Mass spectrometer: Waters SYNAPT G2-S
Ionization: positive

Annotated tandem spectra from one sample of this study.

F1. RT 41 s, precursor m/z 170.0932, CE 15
109.077 <1000> [C6H9N2+ (loss of CH3NO2)], 124.088 <498> [C6H10N3+ (loss of CH2O2)], 170.090 <329>, 110.081 <207>, 126.102 <122> [C6H12N3+ (loss of CO2)], 124.093 <114>, 137.893 <101>, 125.088 <84>, 110.072 <80> [C5H8N3+ (loss of C2H4O2)]
Likely formula C7H11N3O2 ([M+H]+, ion C7H12N3O2+). Class: Carboxylic acids and derivatives.
Candidates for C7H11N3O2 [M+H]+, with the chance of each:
- 1-Methyl-L-histidine, Cn1cnc(CC(N)C(=O)O)c1, p=0.25
- 3-methylhistidine, Cn1cncc1CC(N)C(=O)O, p=0.11
- other, p=0.64

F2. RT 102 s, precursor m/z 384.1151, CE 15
252.074 <1000> [C9H10N5O4+ (loss of C5H8O4)], 162.078 <673> [C7H8N5+], 188.056 <450>, 136.062 <446> [C5H6N5+], 192.053 <177>, 148.062 <169>, 234.065 <120>, 253.076 <117>, 121.052 <68> [C5H5N4+], 119.037 <64>, 135.067 <55>, 206.067 <47>, 163.085 <42>, 234.060 <40> [C8H12NO7+ (loss of C6H6N4O)], 216.052 <34>, 193.054 <33>, 340.756 <31>, 160.064 <28>, 135.062 <27>, 164.055 <27>, 235.060 <26>, 134.058 <26>, 166.005 <23>
C14H17N5O8, [M+H]+: S-N6-succinyladenosine or an isomer (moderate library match). O=C(O)CC(Nc1ncnc2c1ncn2C1OC(CO)C(O)C1O)C(=O)O. Belongs to Nucleosides, nucleotides, and analogues / Purine nucleosides.

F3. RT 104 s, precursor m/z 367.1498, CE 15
156.081 <1000> [C11H10N+], 170.061 <883> [C11H8NO+ (loss of C6H15NO6)], 184.077 <780> [C12H10NO+ (loss of C5H13NO6)], 144.082 <628> [C10H10N+], 230.083 <516> [C13H12NO3+ (loss of C4H11NO4)], 182.061 <511> [C12H8NO+ (loss of C5H15NO6)], 129.071 <507>, 168.082 <454> [C12H10N+ (loss of C5H13NO7)], 154.066 <388>, 130.066 <372> [C9H8N+], 229.098 <337> [C13H13N2O2+ (loss of C4H10O5)], 183.067 <289>, 167.074 <245>, 132.081 <243> [C9H10N+], 157.086 <239>, 202.086 <238> [C12H12NO2+ (loss of C5H11NO5)], 160.075 <230> [C10H10NO+], 146.060 <226> [C9H8NO+], 180.081 <224> [C13H10N+ (loss of C4H13NO7)], 188.072 <222> [C11H10NO2+ (loss of C6H13NO5)], 332.114 <191> [C17H18NO6+ (loss of H2O + NH3)], 158.097 <187> [C11H12N+], 183.093 <168> [C12H11N2+ (loss of C5H12O7)], 143.074 <165>, 158.061 <165>, 166.066 <162> [C12H8N+], 142.066 <145>, 185.080 <138>, 128.063 <128>, 115.055 <124>, 194.097 <120> [C14H12N+ (loss of C3H11NO7)], 212.071 <117>, 155.071 <117>, 171.064 <116>, 196.077 <111> [C13H10NO+ (loss of C4H13NO6)], 127.056 <107>
Tentative: 1-beta-D-Glucopyranosyl-L-tryptophan (C17H22N2O7, [M+H]+), NC(Cc1cn(C2OC(CO)C(O)C(O)C2O)c2ccccc12)C(=O)O, or a close isomer. (Nucleoside and nucleotide analogues)

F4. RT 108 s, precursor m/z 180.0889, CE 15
180.089 <1000> [precursor], 135.031 <877> [C5H3N4O+ (loss of C2H7N)], 110.037 <681>, 137.083 <216> [C6H9N4+ (loss of HNCO)], 147.055 <127>, 136.038 <112>, 122.060 <107>, 163.062 <105> [C7H7N4O+ (loss of NH3)], 137.047 <64> [C5H5N4O+ (loss of C2H5N)], 125.074 <61>, 148.038 <56>, 162.076 <55>, 165.066 <50>, 120.019 <42>, 166.066 <36>, 161.076 <34>, 126.049 <34>, 111.038 <33>, 149.043 <32>, 109.014 <30>, 108.042 <30>, 123.039 <30>, 135.110 <30>, 145.898 <30>, 108.071 <28>, 122.039 <27>, 118.064 <26>, 138.089 <26>, 142.150 <26>, 105.021 <25>, 164.035 <25>, 164.065 <23>, 108.055 <22>, 120.044 <22>, 151.017 <21>, 106.036 <20>
Likely formula C7H9N5O ([M+H]+, ion C7H10N5O+). Class: Imidazopyrimidines.
Candidates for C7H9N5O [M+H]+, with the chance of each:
- CN(C)c1nc2nc[nH]c2c(=O)[nH]1, p=0.32
- other, p=0.68

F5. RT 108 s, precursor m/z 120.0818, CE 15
103.055 <1000> [C8H7+ (loss of NH3)], 120.082 <876> [precursor], 104.059 <175>, 102.045 <68>, 118.069 <46>, 118.064 <31>, 102.050 <24>
The ion is C8H10N+.

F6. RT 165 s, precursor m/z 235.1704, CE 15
107.050 <1000> [C7H7O+ (loss of C8H16O)], 177.128 <942> [C12H17O+ (loss of C3H6O)], 159.117 <269> [C12H15+ (loss of C3H8O2)], 129.071 <200> [C10H9+ (loss of C5H14O2)], 147.080 <197> [C10H11O+ (loss of C5H12O)], 178.131 <190>, 235.173 <177>, 147.118 <158> [C11H15+ (loss of C4H8O2)], 167.918 <145>, 177.134 <145>, 117.074 <137>, 132.905 <137>, 133.912 <136>, 131.087 <135> [C10H11+ (loss of C5H12O2)], 121.066 <132> [C8H9O+ (loss of C7H14O)], 126.968 <132>, 175.149 <126> [C13H19+ (loss of C2H4O2)], 128.061 <124>, 134.896 <120>, 160.087 <117>, 119.086 <113> [C9H11+ (loss of C6H12O2)], 121.101 <113> [C9H13+ (loss of C6H10O2)], 108.089 <107>, 105.072 <106>, 115.054 <106> [C9H7+ (loss of C6H16O2)], 142.077 <105>, 161.098 <104>, 189.165 <102> [C14H21+ (loss of CH2O2)], 152.904 <100>, 175.113 <100> [C12H15O+ (loss of C3H8O)], 134.070 <90>, 177.978 <88>, 138.096 <83>, 147.057 <83>, 193.049 <83>, 105.069 <75> [C8H9+ (loss of C7H14O2)]
The ion is C15H23O2+.

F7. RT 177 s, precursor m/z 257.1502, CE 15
130.051 <1000> [C5H8NO3+ (loss of C7H13NO)], 111.081 <134> [C7H11O+ (loss of C5H10N2O3)], 129.067 <79> [C5H9N2O2+ (loss of C7H12O2)], 131.055 <59>, 147.076 <42> [C5H11N2O3+ (loss of C7H10O)], 128.107 <31>, 132.057 <27>, 147.080 <26>, 131.073 <23>, 220.027 <22>
Likely formula C12H20N2O4 ([M+H]+, ion C12H21N2O4+).
Candidates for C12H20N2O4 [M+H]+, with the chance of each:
- C=CCCCCC(=O)NC(CCC(N)=O)C(=O)O (in silico), p=0.08
- N(2)-[(2E)-3-methylhex-2-enoyl]-glutamine, CCCC(C)=CC(=O)NC(CCC(N)=O)C(=O)O, p=0.03
- other, p=0.89

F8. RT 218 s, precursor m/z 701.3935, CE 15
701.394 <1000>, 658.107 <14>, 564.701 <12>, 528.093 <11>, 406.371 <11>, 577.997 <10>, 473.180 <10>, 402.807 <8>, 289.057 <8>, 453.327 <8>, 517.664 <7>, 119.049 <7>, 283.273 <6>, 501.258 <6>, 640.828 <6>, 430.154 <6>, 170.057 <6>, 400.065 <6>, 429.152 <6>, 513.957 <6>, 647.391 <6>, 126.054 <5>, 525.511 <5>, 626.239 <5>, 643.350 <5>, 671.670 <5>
No confident match or formula.

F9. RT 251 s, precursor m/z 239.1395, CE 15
134.097 <1000> [C9H12N+ (loss of C3H7NO3)], 135.101 <106>, 197.128 <65> [C10H17N2O2+ (loss of C2H2O)], 115.056 <62>, 106.068 <53>, 119.076 <33>, 133.089 <32>, 177.095 <32>, 118.065 <31>, 160.967 <29>, 195.193 <28>, 117.071 <27>, 161.106 <25>, 140.886 <23>, 135.011 <22>, 156.005 <22>, 132.069 <22>
Likely formula C12H18N2O3 ([M+H]+, ion C12H19N2O3+). Class: Carboxylic acids and derivatives.
Candidates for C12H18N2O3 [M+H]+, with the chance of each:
- CC(=O)NC(CCCCn1cccc1)C(=O)O (in silico), p=0.21
- other, p=0.79

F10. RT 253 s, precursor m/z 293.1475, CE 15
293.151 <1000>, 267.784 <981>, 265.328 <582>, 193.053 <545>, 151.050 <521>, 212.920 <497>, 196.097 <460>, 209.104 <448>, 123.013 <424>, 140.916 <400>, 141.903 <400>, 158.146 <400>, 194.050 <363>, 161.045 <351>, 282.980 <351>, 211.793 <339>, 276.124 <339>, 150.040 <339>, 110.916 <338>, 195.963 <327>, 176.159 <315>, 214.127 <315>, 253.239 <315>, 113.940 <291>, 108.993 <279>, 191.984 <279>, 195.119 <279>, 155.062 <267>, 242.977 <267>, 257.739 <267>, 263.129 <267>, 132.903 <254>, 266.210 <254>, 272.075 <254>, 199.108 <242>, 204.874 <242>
Not annotated.

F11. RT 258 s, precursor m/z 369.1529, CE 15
369.153 <1000> [precursor], 193.121 <564> [C10H18NaO2+ (loss of C6H8O6)], 199.023 <72>, 194.124 <71>, 217.033 <27>, 181.011 <17>, 351.142 <13>, 163.002 <12>
Likely formula C16H26O8 ([M+Na]+, ion C16H26NaO8+).

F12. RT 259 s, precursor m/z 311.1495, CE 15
107.086 <1000> [C8H11+], 105.071 <858> [C8H9+], 131.087 <507> [C10H11+ (loss of C6H12O6)], 145.102 <477> [C11H13+ (loss of C5H10O6)], 119.087 <411> [C9H11+ (loss of C7H12O6)], 147.118 <399> [C11H15+ (loss of C5H8O6)], 135.118 <396> [C10H15+ (loss of C6H8O6)], 236.142 <375>, 128.063 <364>, 247.134 <351> [C15H19O3+ (loss of CH2O2 + H2O)], 121.103 <294>, 129.071 <283> [C10H9+ (loss of C6H14O6)], 293.136 <260> [C16H21O5+ (loss of H2O)], 143.087 <258> [C11H11+ (loss of C5H12O6)], 163.112 <229> [C11H15O+ (loss of C5H8O5)], 133.102 <217> [C10H13+ (loss of C6H10O6)], 159.115 <215>, 201.128 <204> [C14H17O+ (loss of C2H6O5)], 117.071 <177> [C9H9+ (loss of C7H14O6)], 159.120 <174>, 229.125 <168> [C15H17O2+ (loss of CH6O4)], 187.109 <146>, 223.135 <139> [C13H19O3+ (loss of C3H4O3)], 265.142 <138> [C15H21O4+ (loss of CH2O2)], 153.070 <133> [C12H9+ (loss of C4H14O6)], 123.044 <124> [C7H7O2+ (loss of C9H16O4)], 115.055 <123> [C9H7+ (loss of C7H16O6)], 205.125 <120>, 109.065 <119> [C7H9O+], 103.055 <118> [C8H7+], 189.126 <114> [C13H17O+ (loss of C3H6O5)], 147.082 <111>, 149.097 <106> [C10H13O+ (loss of C6H10O5)], 275.125 <105>, 121.068 <103>, 187.077 <98>
Likely formula C16H22O6 ([M+H]+, ion C16H23O6+).

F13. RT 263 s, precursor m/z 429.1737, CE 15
253.142 <1000> [C12H22NaO4+ (loss of C6H8O6)], 429.173 <145> [precursor], 254.146 <108>, 254.141 <65>
The ion is C18H30NaO10+.

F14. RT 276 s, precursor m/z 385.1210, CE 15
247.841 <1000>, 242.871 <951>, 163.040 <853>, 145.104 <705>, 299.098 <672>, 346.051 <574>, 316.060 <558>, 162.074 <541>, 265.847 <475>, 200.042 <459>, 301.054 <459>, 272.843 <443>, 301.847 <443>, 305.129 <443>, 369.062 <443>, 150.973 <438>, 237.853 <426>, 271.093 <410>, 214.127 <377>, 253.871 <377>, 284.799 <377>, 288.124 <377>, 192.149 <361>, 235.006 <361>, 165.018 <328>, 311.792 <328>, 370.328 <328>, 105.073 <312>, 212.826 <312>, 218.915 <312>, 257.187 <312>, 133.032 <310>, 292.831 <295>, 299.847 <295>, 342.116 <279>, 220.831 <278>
Unassigned.

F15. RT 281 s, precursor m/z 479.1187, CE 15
303.087 <1000> [C16H15O6+ (loss of C6H8O6)], 153.019 <813> [C7H5O4+], 177.056 <557> [C10H9O3+], 179.035 <180> [C9H7O4+], 304.092 <149>, 304.084 <99>, 145.030 <72>, 154.022 <70>, 149.060 <51> [C9H9O2+], 305.094 <31>, 146.033 <31>, 117.034 <28>, 178.062 <26>, 151.077 <25>, 178.055 <23>, 285.073 <22>, 145.026 <21>, 424.158 <20>
The ion is C22H23O12+.

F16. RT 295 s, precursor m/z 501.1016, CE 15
325.069 <1000> [C16H14NaO6+ (loss of C6H8O6)], 199.022 <120>, 326.073 <76>, 181.009 <61>, 399.062 <32>, 385.073 <31>, 420.687 <27>, 200.031 <26>, 326.026 <25>, 178.058 <24>, 200.023 <24>, 281.067 <22>, 353.047 <21>, 297.104 <20>
Likely formula C22H22O12 ([M+Na]+, ion C22H22NaO12+). Class: Flavonoids.
Candidates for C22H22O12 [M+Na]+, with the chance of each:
- Hesperetin 3'-O-glucuronide, COc1ccc(C2CC(=O)c3c(O)cc(O)cc3O2)cc1OC1OC(C(=O)O)C(O)C(O)C1O, p=0.12
- Hesperetin 7-O-glucuronide, COc1ccc(C2CC(=O)c3c(O)cc(OC4OC(C(=O)O)C(O)C(O)C4O)cc3O2)cc1O, p=0.11
- other, p=0.77

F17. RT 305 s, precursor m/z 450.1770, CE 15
274.144 <1000> [C16H20NO3+ (loss of C6H8O6)], 189.055 <859> [C11H9O3+], 450.181 <372> [precursor], 275.150 <290>, 152.105 <199>, 105.071 <194>, 171.046 <141>, 115.055 <128> [C9H7+], 123.045 <127> [C7H7O2+], 133.066 <119> [C9H9O+], 143.049 <102> [C10H7O+], 161.062 <93>, 317.926 <81>, 366.105 <78>, 382.306 <77>, 307.271 <75>, 190.060 <72>, 276.162 <68> [C16H22NO3+ (loss of C6H6O6)], 147.046 <66>, 256.789 <66>, 278.835 <65>, 296.141 <65>, 176.969 <63>, 429.237 <63>, 212.164 <60> [C12H22NO2+], 384.011 <60>, 184.176 <59>, 289.930 <59>, 420.264 <59>, 357.990 <56>, 306.070 <54>, 246.973 <53>, 312.673 <53>, 348.197 <52>, 249.200 <49>, 249.932 <49>
Likely formula C22H27NO9 ([M+H]+, ion C22H28NO9+). Class: Organooxygen compounds.
Candidates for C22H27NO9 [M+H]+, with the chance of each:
- O=C(O)C1OC(Oc2cc(C=CC=CC(=O)N3CCCCC3)ccc2O)C(O)C(O)C1O, p=0.17
- O=C(O)C1OC(Oc2ccc(C=CC=CC(=O)N3CCCCC3)cc2O)C(O)C(O)C1O (in silico), p=0.06
- other, p=0.77

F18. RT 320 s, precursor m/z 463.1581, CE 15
463.159 <1000> [precursor], 287.126 <945> [C15H20NaO4+ (loss of C6H8O6)], 288.126 <95>, 288.134 <55>
Likely formula C21H28O10 ([M+Na]+, ion C21H28NaO10+).
Candidates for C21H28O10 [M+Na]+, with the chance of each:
- gamma-CEHC glucuronide, Cc1c(OC2OC(C(=O)O)C(O)C(O)C2O)cc2c(c1C)OC(C)(CCC(=O)O)CC2, p=0.44
- other, p=0.56
